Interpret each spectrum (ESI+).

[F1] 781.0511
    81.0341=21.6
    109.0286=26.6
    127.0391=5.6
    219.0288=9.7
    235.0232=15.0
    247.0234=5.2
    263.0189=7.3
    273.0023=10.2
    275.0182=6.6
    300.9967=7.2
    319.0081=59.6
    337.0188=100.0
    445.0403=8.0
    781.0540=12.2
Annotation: The ion is C34H21O22+. Eluted at 5.1 min.
Peak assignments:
  81.0341: C5H5O+
  109.0286: C6H5O2+
  219.0288: C11H7O5+
  235.0232: C11H7O6+
  247.0234: C12H7O6+
  263.0189: C12H7O7+
  275.0182: C13H7O7+
  337.0188: C14H9O10+
  445.0403: C20H13O12+
  781.0540: C34H21O22+ (precursor)

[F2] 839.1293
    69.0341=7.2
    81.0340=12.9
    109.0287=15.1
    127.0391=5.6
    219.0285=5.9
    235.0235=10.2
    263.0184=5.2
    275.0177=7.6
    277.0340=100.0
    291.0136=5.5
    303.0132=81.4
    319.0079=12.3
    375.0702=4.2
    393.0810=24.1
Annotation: The ion is C38H31O22+. Eluted at 5.1 min.
Peak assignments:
  69.0341: C4H5O+
  81.0340: C5H5O+
  109.0287: C6H5O2+
  219.0285: C11H7O5+
  235.0235: C11H7O6+
  263.0184: C12H7O7+
  275.0177: C13H7O7+
  277.0340: C13H9O7+
  291.0136: C13H7O8+
  375.0702: C18H15O9+
  393.0810: C18H17O10+

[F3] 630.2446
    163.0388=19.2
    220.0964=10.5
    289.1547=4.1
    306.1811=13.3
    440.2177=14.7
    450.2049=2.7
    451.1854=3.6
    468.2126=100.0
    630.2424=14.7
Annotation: No annotation. Eluted at 5.1 min.

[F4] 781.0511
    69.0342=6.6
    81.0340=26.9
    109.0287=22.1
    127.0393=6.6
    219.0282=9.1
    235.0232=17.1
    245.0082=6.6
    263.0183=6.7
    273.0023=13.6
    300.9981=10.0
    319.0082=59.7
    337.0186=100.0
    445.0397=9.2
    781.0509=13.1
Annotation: The ion is C34H21O22+. Eluted at 5.1 min.
Peak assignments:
  69.0342: C4H5O+
  81.0340: C5H5O+
  109.0287: C6H5O2+
  219.0282: C11H7O5+
  235.0232: C11H7O6+
  263.0183: C12H7O7+
  337.0186: C14H9O10+
  445.0397: C20H13O12+
  781.0509: C34H21O22+ (precursor)

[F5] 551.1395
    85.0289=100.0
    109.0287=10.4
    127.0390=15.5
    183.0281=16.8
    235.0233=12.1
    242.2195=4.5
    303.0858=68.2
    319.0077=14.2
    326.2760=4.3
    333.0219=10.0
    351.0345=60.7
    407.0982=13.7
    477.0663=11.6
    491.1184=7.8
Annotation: Ion C25H27O14+, likely [M+H]+ of C25H26O14; structure open. Eluted at 5.1 min.
Peak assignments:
  85.0289: C4H5O2+
  109.0287: C6H5O2+
  183.0281: C8H7O5+
  235.0233: C11H7O6+
  303.0858: C16H15O6+
  351.0345: C15H11O10+
  407.0982: C19H19O10+
  477.0663: C21H17O13+ loss of C4H10O
  491.1184: C23H23O12+ loss of C2H4O2

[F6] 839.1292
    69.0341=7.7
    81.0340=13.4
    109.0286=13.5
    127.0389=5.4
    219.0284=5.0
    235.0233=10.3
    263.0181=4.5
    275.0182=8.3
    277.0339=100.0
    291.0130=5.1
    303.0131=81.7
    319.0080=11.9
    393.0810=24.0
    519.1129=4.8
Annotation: The ion is C38H31O22+. Eluted at 5.1 min.
Peak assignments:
  69.0341: C4H5O+
  81.0340: C5H5O+
  109.0286: C6H5O2+
  219.0284: C11H7O5+
  235.0233: C11H7O6+
  263.0181: C12H7O7+
  275.0182: C13H7O7+
  277.0339: C13H9O7+
  291.0130: C13H7O8+
  393.0810: C18H17O10+
  519.1129: C24H23O13+

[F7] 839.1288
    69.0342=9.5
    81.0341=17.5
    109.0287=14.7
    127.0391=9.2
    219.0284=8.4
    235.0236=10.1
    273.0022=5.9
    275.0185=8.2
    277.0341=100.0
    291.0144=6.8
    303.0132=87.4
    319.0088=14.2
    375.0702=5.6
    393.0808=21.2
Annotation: The ion is C38H31O22+. Eluted at 5.2 min.
Peak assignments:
  69.0342: C4H5O+
  81.0341: C5H5O+
  109.0287: C6H5O2+
  219.0284: C11H7O5+
  235.0236: C11H7O6+
  275.0185: C13H7O7+
  277.0341: C13H9O7+
  291.0144: C13H7O8+
  375.0702: C18H15O9+
  393.0808: C18H17O10+

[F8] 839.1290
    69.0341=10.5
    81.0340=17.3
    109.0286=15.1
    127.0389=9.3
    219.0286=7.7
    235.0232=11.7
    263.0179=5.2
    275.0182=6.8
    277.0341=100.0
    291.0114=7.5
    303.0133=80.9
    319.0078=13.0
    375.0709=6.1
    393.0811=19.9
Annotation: The ion is C38H31O22+. Eluted at 5.2 min.
Peak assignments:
  69.0341: C4H5O+
  81.0340: C5H5O+
  109.0286: C6H5O2+
  219.0286: C11H7O5+
  235.0232: C11H7O6+
  263.0179: C12H7O7+
  275.0182: C13H7O7+
  277.0341: C13H9O7+
  375.0709: C18H15O9+
  393.0811: C18H17O10+

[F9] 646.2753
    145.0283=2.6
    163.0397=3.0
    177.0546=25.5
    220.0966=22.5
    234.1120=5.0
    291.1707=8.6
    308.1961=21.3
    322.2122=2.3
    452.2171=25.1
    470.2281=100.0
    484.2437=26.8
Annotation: Ion C35H40N3O9+, likely [M+H]+ of C35H39N3O9; structure open. Eluted at 5.2 min.
Peak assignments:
  177.0546: C10H9O3+
  220.0966: C12H14NO3+
  234.1120: C13H16NO3+
  291.1707: C16H23N2O3+
  308.1961: C16H26N3O3+
  452.2171: C25H30N3O5+
  470.2281: C25H32N3O6+
  484.2437: C26H34N3O6+
Candidates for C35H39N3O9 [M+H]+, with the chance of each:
  COc1cc(C=CC(=O)NCCCN(CCCCNC(=O)C=Cc2ccc(O)c(O)c2)C(=O)C=Cc2ccc(O)c(O)c2)ccc1O, p=0.27
  COc1cc(C=CC(=O)NCCCCN(CCCNC(=O)C=Cc2ccc(O)c(O)c2)C(=O)C=Cc2ccc(O)c(O)c2)ccc1O (in silico), p=0.09
  none of these, p=0.64

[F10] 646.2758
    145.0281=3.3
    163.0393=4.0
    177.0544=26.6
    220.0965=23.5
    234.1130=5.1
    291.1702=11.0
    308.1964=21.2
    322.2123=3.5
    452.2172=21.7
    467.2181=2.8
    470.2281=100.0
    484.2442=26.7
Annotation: Ion C35H40N3O9+, likely [M+H]+ of C35H39N3O9; structure open. Eluted at 5.2 min.
Peak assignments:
  177.0544: C10H9O3+
  220.0965: C12H14NO3+
  234.1130: C13H16NO3+
  291.1702: C16H23N2O3+
  308.1964: C16H26N3O3+
  452.2172: C25H30N3O5+
  470.2281: C25H32N3O6+
  484.2442: C26H34N3O6+
Candidates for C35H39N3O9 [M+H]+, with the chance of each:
  COc1cc(C=CC(=O)NCCCN(CCCCNC(=O)C=Cc2ccc(O)c(O)c2)C(=O)C=Cc2ccc(O)c(O)c2)ccc1O, p=0.27
  COc1cc(C=CC(=O)NCCCCN(CCCNC(=O)C=Cc2ccc(O)c(O)c2)C(=O)C=Cc2ccc(O)c(O)c2)ccc1O (in silico), p=0.09
  none of these, p=0.64

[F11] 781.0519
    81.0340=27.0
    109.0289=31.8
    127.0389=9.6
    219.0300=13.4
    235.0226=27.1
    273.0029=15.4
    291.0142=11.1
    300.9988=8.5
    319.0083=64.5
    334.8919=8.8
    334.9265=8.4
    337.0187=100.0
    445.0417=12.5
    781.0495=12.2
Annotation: The ion is C34H21O22+. Likely class: Tannins. Eluted at 5.2 min.
Peak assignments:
  81.0340: C5H5O+
  109.0289: C6H5O2+
  235.0226: C11H7O6+
  291.0142: C13H7O8+
  337.0187: C14H9O10+
  445.0417: C20H13O12+
  781.0495: C34H21O22+ (precursor)

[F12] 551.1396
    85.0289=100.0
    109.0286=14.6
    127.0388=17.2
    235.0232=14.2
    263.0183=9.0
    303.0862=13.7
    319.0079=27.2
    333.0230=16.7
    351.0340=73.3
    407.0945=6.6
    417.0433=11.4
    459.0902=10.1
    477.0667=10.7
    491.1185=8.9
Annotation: Ion C25H27O14+, likely [M+H]+ of C25H26O14; structure open. Eluted at 5.3 min.
Peak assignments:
  85.0289: C4H5O2+
  109.0286: C6H5O2+
  235.0232: C11H7O6+
  263.0183: C12H7O7+
  303.0862: C16H15O6+
  333.0230: C15H9O9+
  351.0340: C15H11O10+
  417.0433: C19H13O11+
  459.0902: C22H19O11+ loss of C3H8O3
  477.0667: C21H17O13+ loss of C4H10O
  491.1185: C23H23O12+ loss of C2H4O2

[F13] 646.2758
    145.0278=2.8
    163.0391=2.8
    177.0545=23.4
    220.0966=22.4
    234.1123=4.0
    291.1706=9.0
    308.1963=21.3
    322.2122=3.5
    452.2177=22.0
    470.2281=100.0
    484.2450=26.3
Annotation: Ion C35H40N3O9+, likely [M+H]+ of C35H39N3O9; structure open. Eluted at 5.3 min.
Peak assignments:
  177.0545: C10H9O3+
  220.0966: C12H14NO3+
  291.1706: C16H23N2O3+
  308.1963: C16H26N3O3+
  452.2177: C25H30N3O5+
  470.2281: C25H32N3O6+
  484.2450: C26H34N3O6+
Candidates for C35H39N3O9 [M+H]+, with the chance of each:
  COc1cc(C=CC(=O)NCCCN(CCCCNC(=O)C=Cc2ccc(O)c(O)c2)C(=O)C=Cc2ccc(O)c(O)c2)ccc1O, p=0.27
  COc1cc(C=CC(=O)NCCCCN(CCCNC(=O)C=Cc2ccc(O)c(O)c2)C(=O)C=Cc2ccc(O)c(O)c2)ccc1O (in silico), p=0.09
  none of these, p=0.64

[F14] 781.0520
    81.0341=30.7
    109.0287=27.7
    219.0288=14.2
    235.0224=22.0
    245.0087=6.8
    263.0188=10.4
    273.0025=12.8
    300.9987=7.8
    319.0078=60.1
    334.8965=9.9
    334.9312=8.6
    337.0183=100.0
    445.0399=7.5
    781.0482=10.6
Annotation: The ion is C34H21O22+. Likely class: Tannins. Eluted at 5.3 min.
Peak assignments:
  81.0341: C5H5O+
  109.0287: C6H5O2+
  219.0288: C11H7O5+
  235.0224: C11H7O6+
  263.0188: C12H7O7+
  337.0183: C14H9O10+
  445.0399: C20H13O12+
  781.0482: C34H21O22+ (precursor)

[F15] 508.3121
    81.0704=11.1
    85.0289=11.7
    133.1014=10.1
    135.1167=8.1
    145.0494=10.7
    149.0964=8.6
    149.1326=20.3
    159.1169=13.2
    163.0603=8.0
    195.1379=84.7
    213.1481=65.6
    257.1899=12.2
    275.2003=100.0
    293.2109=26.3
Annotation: Ion C24H46NO10+, likely [M+NH4]+ of C24H42O10; structure open. Eluted at 5.3 min.
Peak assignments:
  81.0704: C6H9+
  85.0289: C4H5O2+
  133.1014: C10H13+
  135.1167: C10H15+
  145.0494: C6H9O4+
  149.0964: C10H13O+
  149.1326: C11H17+
  159.1169: C12H15+
  163.0603: C6H11O5+
  195.1379: C12H19O2+
  213.1481: C12H21O3+
  257.1899: C18H25O+
  275.2003: C18H27O2+

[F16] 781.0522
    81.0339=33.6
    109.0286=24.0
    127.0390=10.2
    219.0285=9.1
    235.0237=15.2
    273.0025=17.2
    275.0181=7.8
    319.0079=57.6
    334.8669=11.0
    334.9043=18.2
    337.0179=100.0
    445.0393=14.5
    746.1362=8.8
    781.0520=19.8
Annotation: The ion is C34H21O22+. Eluted at 5.3 min.
Peak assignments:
  81.0339: C5H5O+
  109.0286: C6H5O2+
  219.0285: C11H7O5+
  235.0237: C11H7O6+
  275.0181: C13H7O7+
  337.0179: C14H9O10+
  445.0393: C20H13O12+
  781.0520: C34H21O22+ (precursor)

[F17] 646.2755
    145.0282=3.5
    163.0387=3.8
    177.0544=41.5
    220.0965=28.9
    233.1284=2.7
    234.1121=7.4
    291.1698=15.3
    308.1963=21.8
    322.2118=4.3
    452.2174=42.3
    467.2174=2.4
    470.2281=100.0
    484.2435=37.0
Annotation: Ion C35H40N3O9+, likely [M+H]+ of C35H39N3O9; structure open. Likely class: Cinnamic acids and derivatives. Eluted at 5.3 min.
Peak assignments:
  177.0544: C10H9O3+
  220.0965: C12H14NO3+
  234.1121: C13H16NO3+
  291.1698: C16H23N2O3+
  308.1963: C16H26N3O3+
  322.2118: C17H28N3O3+
  452.2174: C25H30N3O5+
  470.2281: C25H32N3O6+
  484.2435: C26H34N3O6+
Candidates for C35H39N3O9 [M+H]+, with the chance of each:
  COc1cc(C=CC(=O)NCCCN(CCCCNC(=O)C=Cc2ccc(O)c(O)c2)C(=O)C=Cc2ccc(O)c(O)c2)ccc1O, p=0.27
  COc1cc(C=CC(=O)NCCCCN(CCCNC(=O)C=Cc2ccc(O)c(O)c2)C(=O)C=Cc2ccc(O)c(O)c2)ccc1O (in silico), p=0.09
  none of these, p=0.64

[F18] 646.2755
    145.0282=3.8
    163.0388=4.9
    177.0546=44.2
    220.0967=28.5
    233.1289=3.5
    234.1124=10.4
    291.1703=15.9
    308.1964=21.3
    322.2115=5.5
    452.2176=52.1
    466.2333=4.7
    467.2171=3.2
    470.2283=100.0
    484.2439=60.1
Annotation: Ion C35H40N3O9+, likely [M+H]+ of C35H39N3O9; structure open. Eluted at 5.4 min.
Peak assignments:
  163.0388: C9H7O3+
  177.0546: C10H9O3+
  220.0967: C12H14NO3+
  234.1124: C13H16NO3+
  291.1703: C16H23N2O3+
  308.1964: C16H26N3O3+
  322.2115: C17H28N3O3+
  452.2176: C25H30N3O5+
  466.2333: C26H32N3O5+
  470.2283: C25H32N3O6+
  484.2439: C26H34N3O6+
Candidates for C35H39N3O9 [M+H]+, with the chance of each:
  COc1cc(C=CC(=O)NCCCN(CCCCNC(=O)C=Cc2ccc(O)c(O)c2)C(=O)C=Cc2ccc(O)c(O)c2)ccc1O, p=0.27
  COc1cc(C=CC(=O)NCCCCN(CCCNC(=O)C=Cc2ccc(O)c(O)c2)C(=O)C=Cc2ccc(O)c(O)c2)ccc1O (in silico), p=0.09
  none of these, p=0.64

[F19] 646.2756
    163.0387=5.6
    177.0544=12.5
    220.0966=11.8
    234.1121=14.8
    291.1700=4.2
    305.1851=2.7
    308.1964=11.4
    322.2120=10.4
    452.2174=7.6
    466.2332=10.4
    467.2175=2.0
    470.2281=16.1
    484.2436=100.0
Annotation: Ion C35H40N3O9+, likely [M+H]+ of C35H39N3O9; structure open. Eluted at 5.4 min.
Peak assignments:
  163.0387: C9H7O3+
  177.0544: C10H9O3+
  220.0966: C12H14NO3+
  234.1121: C13H16NO3+
  291.1700: C16H23N2O3+
  308.1964: C16H26N3O3+
  322.2120: C17H28N3O3+
  452.2174: C25H30N3O5+
  466.2332: C26H32N3O5+
  470.2281: C25H32N3O6+
  484.2436: C26H34N3O6+
Candidates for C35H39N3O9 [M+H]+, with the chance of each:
  COc1cc(C=CC(=O)NCCCN(CCCCNC(=O)C=Cc2ccc(O)c(O)c2)C(=O)C=Cc2ccc(O)c(O)c2)ccc1O, p=0.27
  COc1cc(C=CC(=O)NCCCCN(CCCNC(=O)C=Cc2ccc(O)c(O)c2)C(=O)C=Cc2ccc(O)c(O)c2)ccc1O (in silico), p=0.09
  none of these, p=0.64

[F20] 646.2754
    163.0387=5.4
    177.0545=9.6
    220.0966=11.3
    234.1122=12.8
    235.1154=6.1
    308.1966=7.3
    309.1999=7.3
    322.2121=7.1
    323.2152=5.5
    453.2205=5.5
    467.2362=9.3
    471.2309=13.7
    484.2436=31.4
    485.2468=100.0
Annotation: Ion C35H40N3O9+, likely [M+H]+ of C35H39N3O9; structure open. Eluted at 5.4 min.
Peak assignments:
  163.0387: C9H7O3+
  177.0545: C10H9O3+
  220.0966: C12H14NO3+
  234.1122: C13H16NO3+
  308.1966: C16H26N3O3+
  322.2121: C17H28N3O3+
  453.2205: C34H29O+
  471.2309: C34H31O2+
  484.2436: C26H34N3O6+
Candidates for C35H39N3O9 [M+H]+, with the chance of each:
  COc1cc(C=CC(=O)NCCCN(CCCCNC(=O)C=Cc2ccc(O)c(O)c2)C(=O)C=Cc2ccc(O)c(O)c2)ccc1O, p=0.14
  COc1cc(C=CC(=O)NCCCCN(CCCNC(=O)C=Cc2ccc(O)c(O)c2)C(=O)C=Cc2ccc(O)c(O)c2)ccc1O (in silico), p=0.06
  none of these, p=0.80

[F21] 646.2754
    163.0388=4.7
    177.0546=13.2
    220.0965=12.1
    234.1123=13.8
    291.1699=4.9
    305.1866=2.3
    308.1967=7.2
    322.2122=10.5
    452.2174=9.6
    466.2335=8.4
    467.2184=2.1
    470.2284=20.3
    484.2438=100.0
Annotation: Ion C35H40N3O9+, likely [M+H]+ of C35H39N3O9; structure open. Likely class: Cinnamic acids and derivatives. Eluted at 5.4 min.
Peak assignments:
  163.0388: C9H7O3+
  177.0546: C10H9O3+
  220.0965: C12H14NO3+
  234.1123: C13H16NO3+
  291.1699: C16H23N2O3+
  308.1967: C16H26N3O3+
  322.2122: C17H28N3O3+
  452.2174: C25H30N3O5+
  466.2335: C26H32N3O5+
  470.2284: C25H32N3O6+
  484.2438: C26H34N3O6+
Candidates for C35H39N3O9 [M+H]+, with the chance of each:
  COc1cc(C=CC(=O)NCCCN(CCCCNC(=O)C=Cc2ccc(O)c(O)c2)C(=O)C=Cc2ccc(O)c(O)c2)ccc1O, p=0.27
  COc1cc(C=CC(=O)NCCCCN(CCCNC(=O)C=Cc2ccc(O)c(O)c2)C(=O)C=Cc2ccc(O)c(O)c2)ccc1O (in silico), p=0.09
  none of these, p=0.64

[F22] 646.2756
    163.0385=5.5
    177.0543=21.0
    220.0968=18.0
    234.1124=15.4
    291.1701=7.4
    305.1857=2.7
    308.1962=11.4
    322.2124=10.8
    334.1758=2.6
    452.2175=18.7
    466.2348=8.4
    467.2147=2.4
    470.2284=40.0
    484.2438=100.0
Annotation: Ion C35H40N3O9+, likely [M+H]+ of C35H39N3O9; structure open. Eluted at 5.5 min.
Peak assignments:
  163.0385: C9H7O3+
  177.0543: C10H9O3+
  220.0968: C12H14NO3+
  234.1124: C13H16NO3+
  291.1701: C16H23N2O3+
  308.1962: C16H26N3O3+
  322.2124: C17H28N3O3+
  452.2175: C25H30N3O5+
  470.2284: C25H32N3O6+
  484.2438: C26H34N3O6+
Candidates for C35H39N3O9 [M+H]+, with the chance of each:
  COc1cc(C=CC(=O)NCCCN(CCCCNC(=O)C=Cc2ccc(O)c(O)c2)C(=O)C=Cc2ccc(O)c(O)c2)ccc1O, p=0.27
  COc1cc(C=CC(=O)NCCCCN(CCCNC(=O)C=Cc2ccc(O)c(O)c2)C(=O)C=Cc2ccc(O)c(O)c2)ccc1O (in silico), p=0.09
  none of these, p=0.64

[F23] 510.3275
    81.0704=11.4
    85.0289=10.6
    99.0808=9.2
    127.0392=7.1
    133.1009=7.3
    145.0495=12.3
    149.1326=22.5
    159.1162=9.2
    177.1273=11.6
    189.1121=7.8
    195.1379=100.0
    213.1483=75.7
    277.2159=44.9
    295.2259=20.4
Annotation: Ion C24H48NO10+, likely [M+NH4]+ of C24H44O10; structure open. Eluted at 5.5 min.
Peak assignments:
  81.0704: C6H9+
  85.0289: C4H5O2+
  99.0808: C6H11O+
  133.1009: C10H13+
  145.0495: C6H9O4+
  149.1326: C11H17+
  159.1162: C12H15+
  177.1273: C12H17O+
  189.1121: C9H17O4+
  195.1379: C12H19O2+
  213.1483: C12H21O3+
  277.2159: C18H29O2+

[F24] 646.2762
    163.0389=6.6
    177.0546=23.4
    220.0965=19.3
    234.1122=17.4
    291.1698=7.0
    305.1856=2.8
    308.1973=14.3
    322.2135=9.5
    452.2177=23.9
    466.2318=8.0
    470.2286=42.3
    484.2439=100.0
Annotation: Ion C35H40N3O9+, likely [M+H]+ of C35H39N3O9; structure open. Eluted at 5.5 min.
Peak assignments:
  163.0389: C9H7O3+
  177.0546: C10H9O3+
  220.0965: C12H14NO3+
  234.1122: C13H16NO3+
  291.1698: C16H23N2O3+
  308.1973: C16H26N3O3+
  452.2177: C25H30N3O5+
  466.2318: C26H32N3O5+
  470.2286: C25H32N3O6+
  484.2439: C26H34N3O6+
Candidates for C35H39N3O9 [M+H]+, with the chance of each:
  COc1cc(C=CC(=O)NCCCN(CCCCNC(=O)C=Cc2ccc(O)c(O)c2)C(=O)C=Cc2ccc(O)c(O)c2)ccc1O, p=0.27
  COc1cc(C=CC(=O)NCCCCN(CCCNC(=O)C=Cc2ccc(O)c(O)c2)C(=O)C=Cc2ccc(O)c(O)c2)ccc1O (in silico), p=0.09
  none of these, p=0.64

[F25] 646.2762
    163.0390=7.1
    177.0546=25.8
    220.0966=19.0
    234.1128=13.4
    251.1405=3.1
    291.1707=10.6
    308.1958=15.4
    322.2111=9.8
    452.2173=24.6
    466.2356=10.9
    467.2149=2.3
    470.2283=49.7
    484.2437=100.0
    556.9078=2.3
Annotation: Ion C35H40N3O9+, likely [M+H]+ of C35H39N3O9; structure open. Eluted at 5.5 min.
Peak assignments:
  163.0390: C9H7O3+
  177.0546: C10H9O3+
  220.0966: C12H14NO3+
  234.1128: C13H16NO3+
  291.1707: C16H23N2O3+
  308.1958: C16H26N3O3+
  322.2111: C17H28N3O3+
  452.2173: C25H30N3O5+
  470.2283: C25H32N3O6+
  484.2437: C26H34N3O6+
Candidates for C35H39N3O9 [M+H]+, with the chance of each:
  COc1cc(C=CC(=O)NCCCN(CCCCNC(=O)C=Cc2ccc(O)c(O)c2)C(=O)C=Cc2ccc(O)c(O)c2)ccc1O, p=0.27
  COc1cc(C=CC(=O)NCCCCN(CCCNC(=O)C=Cc2ccc(O)c(O)c2)C(=O)C=Cc2ccc(O)c(O)c2)ccc1O (in silico), p=0.09
  none of these, p=0.64

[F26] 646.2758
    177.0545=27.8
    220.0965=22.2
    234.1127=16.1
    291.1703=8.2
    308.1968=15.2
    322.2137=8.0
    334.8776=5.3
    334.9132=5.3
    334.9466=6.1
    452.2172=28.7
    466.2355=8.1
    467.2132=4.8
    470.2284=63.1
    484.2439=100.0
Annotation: Ion C35H40N3O9+, likely [M+H]+ of C35H39N3O9; structure open. Eluted at 5.5 min.
Peak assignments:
  177.0545: C10H9O3+
  220.0965: C12H14NO3+
  234.1127: C13H16NO3+
  291.1703: C16H23N2O3+
  308.1968: C16H26N3O3+
  452.2172: C25H30N3O5+
  467.2132: C33H27N2O+
  470.2284: C25H32N3O6+
  484.2439: C26H34N3O6+
Candidates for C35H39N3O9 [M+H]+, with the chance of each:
  COc1cc(C=CC(=O)NCCCN(CCCCNC(=O)C=Cc2ccc(O)c(O)c2)C(=O)C=Cc2ccc(O)c(O)c2)ccc1O, p=0.27
  COc1cc(C=CC(=O)NCCCCN(CCCNC(=O)C=Cc2ccc(O)c(O)c2)C(=O)C=Cc2ccc(O)c(O)c2)ccc1O (in silico), p=0.09
  none of these, p=0.64

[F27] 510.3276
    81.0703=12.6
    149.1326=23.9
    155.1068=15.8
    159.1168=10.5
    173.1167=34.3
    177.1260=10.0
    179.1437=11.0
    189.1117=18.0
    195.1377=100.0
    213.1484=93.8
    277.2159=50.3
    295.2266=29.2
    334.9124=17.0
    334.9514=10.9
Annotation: Ion C24H48NO10+, likely [M+NH4]+ of C24H44O10; structure open. Eluted at 5.6 min.
Peak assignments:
  81.0703: C6H9+
  149.1326: C11H17+
  155.1068: C9H15O2+
  159.1168: C12H15+
  173.1167: C9H17O3+
  179.1437: C12H19O+
  189.1117: C9H17O4+
  195.1377: C12H19O2+
  213.1484: C12H21O3+
  277.2159: C18H29O2+

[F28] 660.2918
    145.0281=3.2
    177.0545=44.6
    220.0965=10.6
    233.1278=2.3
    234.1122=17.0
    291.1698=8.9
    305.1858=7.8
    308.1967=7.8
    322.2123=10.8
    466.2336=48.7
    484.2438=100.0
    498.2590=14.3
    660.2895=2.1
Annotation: Ion C36H42N3O9+, likely [M+H]+ of C36H41N3O9; structure open. Eluted at 5.7 min.
Peak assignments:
  177.0545: C10H9O3+
  220.0965: C12H14NO3+
  234.1122: C13H16NO3+
  291.1698: C16H23N2O3+
  305.1858: C17H25N2O3+
  308.1967: C16H26N3O3+
  322.2123: C17H28N3O3+
  466.2336: C26H32N3O5+
  484.2438: C26H34N3O6+
  498.2590: C27H36N3O6+
  660.2895: C36H42N3O9+ (precursor)
Candidates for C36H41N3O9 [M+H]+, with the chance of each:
  COc1cc(C=CC(=O)NCCCCN(CCCNC(=O)C=Cc2ccc(O)c(OC)c2)C(=O)C=Cc2ccc(O)c(O)c2)ccc1O (in silico), p=0.17
  none of these, p=0.83

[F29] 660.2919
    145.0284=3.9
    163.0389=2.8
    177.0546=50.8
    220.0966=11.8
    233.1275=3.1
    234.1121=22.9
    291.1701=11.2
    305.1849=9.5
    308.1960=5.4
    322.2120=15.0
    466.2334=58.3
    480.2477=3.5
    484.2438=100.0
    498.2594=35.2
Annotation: Ion C36H42N3O9+, likely [M+H]+ of C36H41N3O9; structure open. Eluted at 5.7 min.
Peak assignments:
  177.0546: C10H9O3+
  220.0966: C12H14NO3+
  234.1121: C13H16NO3+
  291.1701: C16H23N2O3+
  305.1849: C17H25N2O3+
  308.1960: C16H26N3O3+
  322.2120: C17H28N3O3+
  466.2334: C26H32N3O5+
  484.2438: C26H34N3O6+
  498.2594: C27H36N3O6+
Candidates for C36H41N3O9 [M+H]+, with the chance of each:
  COc1cc(C=CC(=O)NCCCCN(CCCNC(=O)C=Cc2ccc(O)c(OC)c2)C(=O)C=Cc2ccc(O)c(O)c2)ccc1O (in silico), p=0.17
  none of these, p=0.83

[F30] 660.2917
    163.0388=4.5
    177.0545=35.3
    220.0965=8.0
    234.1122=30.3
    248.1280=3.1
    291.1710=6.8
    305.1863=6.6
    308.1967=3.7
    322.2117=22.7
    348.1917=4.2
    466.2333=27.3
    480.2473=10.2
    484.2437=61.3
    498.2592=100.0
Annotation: Ion C36H42N3O9+, likely [M+H]+ of C36H41N3O9; structure open. Eluted at 5.7 min.
Peak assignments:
  163.0388: C9H7O3+
  177.0545: C10H9O3+
  220.0965: C12H14NO3+
  234.1122: C13H16NO3+
  291.1710: C16H23N2O3+
  305.1863: C17H25N2O3+
  322.2117: C17H28N3O3+
  348.1917: C18H26N3O4+
  466.2333: C26H32N3O5+
  480.2473: C27H34N3O5+
  484.2437: C26H34N3O6+
  498.2592: C27H36N3O6+
Candidates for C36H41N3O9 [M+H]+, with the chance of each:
  COc1cc(C=CC(=O)NCCCCN(CCCNC(=O)C=Cc2ccc(O)c(OC)c2)C(=O)C=Cc2ccc(O)c(O)c2)ccc1O (in silico), p=0.17
  none of these, p=0.83

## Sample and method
Organism: Ricinus communis
Mass spectrometer: Orbitrap Fusion
Run details: material: flower; setting: botanical garden, adult live plants
Dataset: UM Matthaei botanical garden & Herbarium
Keywords: Plant peptides
